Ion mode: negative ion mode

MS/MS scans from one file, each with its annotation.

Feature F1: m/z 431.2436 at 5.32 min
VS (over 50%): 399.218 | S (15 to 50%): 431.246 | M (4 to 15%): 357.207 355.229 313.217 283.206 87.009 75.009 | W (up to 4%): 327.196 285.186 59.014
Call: Composition C25H35O6-; not identified further.
Assigned peaks: 75.009 = C2H3O3-; 87.009 = C3H3O3-; 283.206 = C20H27O-; 313.217 = C21H29O2-; 357.207 = C22H29O4-; 399.218 = C24H31O5-; 431.246 = C25H35O6- precursor

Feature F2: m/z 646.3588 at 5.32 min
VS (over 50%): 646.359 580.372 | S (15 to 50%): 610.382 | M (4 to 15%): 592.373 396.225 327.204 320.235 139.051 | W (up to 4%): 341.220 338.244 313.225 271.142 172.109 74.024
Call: Ion C30H53ClN5O8-, likely [M+Cl]- of C30H53N5O8; structure open.
Assigned peaks: 139.051 = C6H7N2O2-; 172.109 = C7H14N3O2-; 271.142 = C11H19N4O4-; 320.235 = C18H30N3O2-; 327.204 = C15H27N4O4-; 338.244 = C18H32N3O3-; 341.220 = C16H29N4O4-; 396.225 = C18H30N5O5-; 580.372 = C29H50N5O7-; 592.373 = C30H50N5O7-; 610.382 = C30H52N5O8-; 646.359 = C30H53ClN5O8- precursor

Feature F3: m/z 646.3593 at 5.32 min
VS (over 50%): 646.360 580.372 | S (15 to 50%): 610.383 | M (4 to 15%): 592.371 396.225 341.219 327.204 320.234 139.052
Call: Ion C30H53ClN5O8-, likely [M+Cl]- of C30H53N5O8; structure open.
Assigned peaks: 139.052 = C6H7N2O2-; 320.234 = C18H30N3O2-; 327.204 = C15H27N4O4-; 396.225 = C18H30N5O5-; 580.372 = C29H50N5O7-; 592.371 = C30H50N5O7-; 610.383 = C30H52N5O8-; 646.360 = C30H53ClN5O8- precursor

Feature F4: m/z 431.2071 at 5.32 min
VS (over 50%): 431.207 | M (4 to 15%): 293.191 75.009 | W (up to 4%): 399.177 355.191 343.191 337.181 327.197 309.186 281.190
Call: Ion C24H31O7-, likely [M-H]- of C24H32O7; structure open.
Structure candidates for C24H32O7 [M-H]-, most likely first: Eplerenone hydroxy acid, COC(=O)C1CC2=CC(=O)CCC2(C)C23OC2CC2(C)C(CCC2(O)CCC(=O)O)C13 0.18; Chrolactomycin, C=C1C(=O)C2(OC)C(=O)OC34CC(C)C(C(=O)O)=CC3CCCC(C)CC(C)C1OC24 0.08; COC(=O)C1CC2=CC(=O)CCC2(C)C2=CC(O)C3(C)C(CCC3(O)CCC(=O)O)C21 0.03; something else 0.71
Assigned peaks: 75.009 = C2H3O3-; 293.191 = C21H25O-; 309.186 = C21H25O2-; 327.197 = C21H27O3-; 337.181 = C22H25O3-; 343.191 = C21H27O4-; 355.191 = C22H27O4-; 431.207 = C24H31O7- precursor

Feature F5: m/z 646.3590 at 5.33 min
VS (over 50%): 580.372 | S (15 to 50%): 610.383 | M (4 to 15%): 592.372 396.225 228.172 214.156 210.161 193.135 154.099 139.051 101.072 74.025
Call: Ion C30H53ClN5O8-, likely [M+Cl]- of C30H53N5O8; structure open. Class: Peptidomimetics.
Assigned peaks: 74.025 = C2H4NO2-; 101.072 = C4H9N2O-; 139.051 = C6H7N2O2-; 154.099 = C7H12N3O-; 193.135 = C11H17N2O-; 210.161 = C11H20N3O-; 214.156 = C10H20N3O2-; 228.172 = C11H22N3O2-; 396.225 = C18H30N5O5-; 580.372 = C29H50N5O7-; 592.372 = C30H50N5O7-; 610.383 = C30H52N5O8-

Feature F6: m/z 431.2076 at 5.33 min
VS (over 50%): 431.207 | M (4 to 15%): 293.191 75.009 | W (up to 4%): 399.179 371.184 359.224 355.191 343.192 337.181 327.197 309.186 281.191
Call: Composition C24H31O7-; not identified further.
Assigned peaks: 75.009 = C2H3O3-; 281.191 = C20H25O-; 293.191 = C21H25O-; 309.186 = C21H25O2-; 327.197 = C21H27O3-; 337.181 = C22H25O3-; 343.192 = C21H27O4-; 355.191 = C22H27O4-; 359.224 = C22H31O4-; 431.207 = C24H31O7- precursor

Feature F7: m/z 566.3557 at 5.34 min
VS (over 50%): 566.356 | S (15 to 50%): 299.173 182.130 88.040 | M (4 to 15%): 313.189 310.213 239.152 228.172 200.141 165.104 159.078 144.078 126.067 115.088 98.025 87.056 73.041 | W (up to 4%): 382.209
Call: Ion C28H48N5O7-, likely [M-H]- of C28H49N5O7; structure open.
Structure candidates for C28H49N5O7 [M-H]-, most likely first: Isariin C, CCCCCCC1CC(=O)NCC(=O)NC(C(C)C)C(=O)NC(CC(C)C)C(=O)NC(C)C(=O)NC(C)C(=O)O1 0.30; CCCCCCC(C)C1CC(=O)NCC(=O)NC(C)C(=O)NC(CC(C)C)C(=O)NC(C)C(=O)NC(C)C(=O)O1 (in silico) 0.03; something else 0.67
Assigned peaks: 73.041 = C2H5N2O-; 87.056 = C3H7N2O-; 88.040 = C3H6NO2-; 98.025 = C4H4NO2-; 115.088 = C5H11N2O-; 126.067 = C5H8N3O-; 144.078 = C5H10N3O2-; 159.078 = C6H11N2O3-; 165.104 = C9H13N2O-; 182.130 = C9H16N3O-; 200.141 = C9H18N3O2-; 228.172 = C11H22N3O2-; 239.152 = C13H21NO3-•; 299.173 = C13H23N4O4-; 310.213 = C16H28N3O3-; 313.189 = C14H25N4O4-; 382.209 = C17H28N5O5-; 566.356 = C28H48N5O7- precursor

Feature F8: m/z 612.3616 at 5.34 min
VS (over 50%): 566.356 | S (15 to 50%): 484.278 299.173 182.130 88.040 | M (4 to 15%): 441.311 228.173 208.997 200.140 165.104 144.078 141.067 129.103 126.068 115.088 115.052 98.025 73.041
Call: Composition C29H50N5O9-; not identified further. Class: Peptidomimetics.
Assigned peaks: 73.041 = C2H5N2O-; 88.040 = C3H6NO2-; 98.025 = C4H4NO2-; 115.052 = C4H7N2O2-; 115.088 = C5H11N2O-; 126.068 = C5H8N3O-; 129.103 = C6H13N2O-; 141.067 = C6H9N2O2-; 144.078 = C5H10N3O2-; 165.104 = C9H13N2O-; 182.130 = C9H16N3O-; 200.140 = C9H18N3O2-; 228.173 = C11H22N3O2-; 299.173 = C13H23N4O4-; 484.278 = C22H38N5O7-; 566.356 = C28H48N5O7-

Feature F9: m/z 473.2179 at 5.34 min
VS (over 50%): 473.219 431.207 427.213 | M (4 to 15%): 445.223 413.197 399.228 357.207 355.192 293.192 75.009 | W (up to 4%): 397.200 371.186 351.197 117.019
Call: Composition C26H33O8-; not identified further.
Assigned peaks: 75.009 = C2H3O3-; 293.192 = C21H25O-; 355.192 = C22H27O4-; 357.207 = C22H29O4-; 413.197 = C24H29O6-; 427.213 = C25H31O6-; 431.207 = C24H31O7-; 445.223 = C25H33O7-; 473.219 = C26H33O8- precursor

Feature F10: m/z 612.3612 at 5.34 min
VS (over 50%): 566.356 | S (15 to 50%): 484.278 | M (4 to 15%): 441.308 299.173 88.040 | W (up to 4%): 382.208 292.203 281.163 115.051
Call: Composition C29H50N5O9-; not identified further. Class: Peptidomimetics.
Assigned peaks: 88.040 = C3H6NO2-; 299.173 = C13H23N4O4-; 484.278 = C22H38N5O7-; 566.356 = C28H48N5O7-

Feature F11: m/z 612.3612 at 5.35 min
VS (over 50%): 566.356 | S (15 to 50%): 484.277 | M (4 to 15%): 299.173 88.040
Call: Composition C29H50N5O9-; not identified further.
Assigned peaks: 88.040 = C3H6NO2-; 299.173 = C13H23N4O4-; 484.277 = C22H38N5O7-; 566.356 = C28H48N5O7-

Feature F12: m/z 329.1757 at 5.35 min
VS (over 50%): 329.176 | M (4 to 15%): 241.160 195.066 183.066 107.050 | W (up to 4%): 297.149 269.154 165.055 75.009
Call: Composition C20H25O4-; not identified further.
Assigned peaks: 75.009 = C2H3O3-; 107.050 = C7H7O-; 165.055 = C9H9O3-; 183.066 = C9H11O4-; 195.066 = C10H11O4-; 241.160 = C17H21O-; 269.154 = C18H21O2-; 297.149 = C19H21O3-; 329.176 = C20H25O4- precursor

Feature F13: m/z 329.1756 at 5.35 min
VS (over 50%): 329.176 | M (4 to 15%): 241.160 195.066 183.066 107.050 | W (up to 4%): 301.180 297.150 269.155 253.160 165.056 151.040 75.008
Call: Composition C20H25O4-; not identified further.
Assigned peaks: 75.008 = C2H3O3-; 107.050 = C7H7O-; 151.040 = C8H7O3-; 165.056 = C9H9O3-; 183.066 = C9H11O4-; 195.066 = C10H11O4-; 241.160 = C17H21O-; 253.160 = C18H21O-; 269.155 = C18H21O2-; 297.150 = C19H21O3-; 301.180 = C19H25O3-; 329.176 = C20H25O4- precursor

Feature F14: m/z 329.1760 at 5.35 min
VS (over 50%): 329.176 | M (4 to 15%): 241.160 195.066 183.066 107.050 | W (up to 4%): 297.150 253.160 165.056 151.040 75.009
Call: Composition C20H25O4-; not identified further.
Assigned peaks: 75.009 = C2H3O3-; 107.050 = C7H7O-; 151.040 = C8H7O3-; 165.056 = C9H9O3-; 183.066 = C9H11O4-; 195.066 = C10H11O4-; 241.160 = C17H21O-; 253.160 = C18H21O-; 297.150 = C19H21O3-; 329.176 = C20H25O4- precursor

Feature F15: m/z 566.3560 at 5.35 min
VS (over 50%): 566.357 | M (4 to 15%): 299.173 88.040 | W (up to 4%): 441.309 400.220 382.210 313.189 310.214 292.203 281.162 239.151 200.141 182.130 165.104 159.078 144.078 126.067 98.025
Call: Ion C28H48N5O7-, likely [M-H]- of C28H49N5O7; structure open.
Structure candidates for C28H49N5O7 [M-H]-, most likely first: Isariin C, CCCCCCC1CC(=O)NCC(=O)NC(C(C)C)C(=O)NC(CC(C)C)C(=O)NC(C)C(=O)NC(C)C(=O)O1 0.30; CCCCCCC(C)C1CC(=O)NCC(=O)NC(C)C(=O)NC(CC(C)C)C(=O)NC(C)C(=O)NC(C)C(=O)O1 (in silico) 0.03; something else 0.67
Assigned peaks: 88.040 = C3H6NO2-; 98.025 = C4H4NO2-; 126.067 = C5H8N3O-; 144.078 = C5H10N3O2-; 159.078 = C6H11N2O3-; 165.104 = C9H13N2O-; 182.130 = C9H16N3O-; 200.141 = C9H18N3O2-; 239.151 = C11H19N4O2-; 281.162 = C13H21N4O3-; 292.203 = C16H26N3O2-; 299.173 = C13H23N4O4-; 310.214 = C16H28N3O3-; 313.189 = C14H25N4O4-; 382.210 = C17H28N5O5-; 400.220 = C17H30N5O6-; 441.309 = C22H41N4O5-; 566.357 = C28H48N5O7- precursor

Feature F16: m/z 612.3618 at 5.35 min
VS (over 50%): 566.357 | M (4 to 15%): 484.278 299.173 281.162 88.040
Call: Composition C29H50N5O9-; not identified further. Class: Peptidomimetics.
Assigned peaks: 88.040 = C3H6NO2-; 281.162 = C13H21N4O3-; 299.173 = C13H23N4O4-; 484.278 = C22H38N5O7-; 566.357 = C28H48N5O7-

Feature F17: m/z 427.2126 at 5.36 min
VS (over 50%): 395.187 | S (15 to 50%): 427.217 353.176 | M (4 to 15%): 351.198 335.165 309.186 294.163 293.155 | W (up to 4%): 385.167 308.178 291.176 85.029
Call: Composition C25H31O6-; not identified further.
Assigned peaks: 293.155 = C20H21O2-; 309.186 = C21H25O2-; 335.165 = C22H23O3-; 351.198 = C23H27O3-; 353.176 = C22H25O4-; 395.187 = C24H27O5-; 427.217 = C25H31O6- precursor

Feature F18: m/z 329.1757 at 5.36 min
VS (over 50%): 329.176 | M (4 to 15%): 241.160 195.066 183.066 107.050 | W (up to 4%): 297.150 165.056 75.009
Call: Composition C20H25O4-; not identified further.
Assigned peaks: 75.009 = C2H3O3-; 107.050 = C7H7O-; 165.056 = C9H9O3-; 183.066 = C9H11O4-; 195.066 = C10H11O4-; 241.160 = C17H21O-; 297.150 = C19H21O3-; 329.176 = C20H25O4- precursor

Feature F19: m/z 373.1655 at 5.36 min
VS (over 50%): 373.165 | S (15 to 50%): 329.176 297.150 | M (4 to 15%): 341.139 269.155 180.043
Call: Composition C21H25O6-; not identified further.
Assigned peaks: 180.043 = C9H8O4-•; 269.155 = C18H21O2-; 297.150 = C19H21O3-; 329.176 = C20H25O4-; 341.139 = C20H21O5-; 373.165 = C21H25O6- precursor

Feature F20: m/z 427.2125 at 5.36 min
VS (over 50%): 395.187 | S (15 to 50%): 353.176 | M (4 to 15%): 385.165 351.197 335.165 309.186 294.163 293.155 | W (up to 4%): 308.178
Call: Composition C25H31O6-; not identified further.
Assigned peaks: 293.155 = C20H21O2-; 309.186 = C21H25O2-; 335.165 = C22H23O3-; 351.197 = C23H27O3-; 353.176 = C22H25O4-; 385.165 = C22H25O6-; 395.187 = C24H27O5-
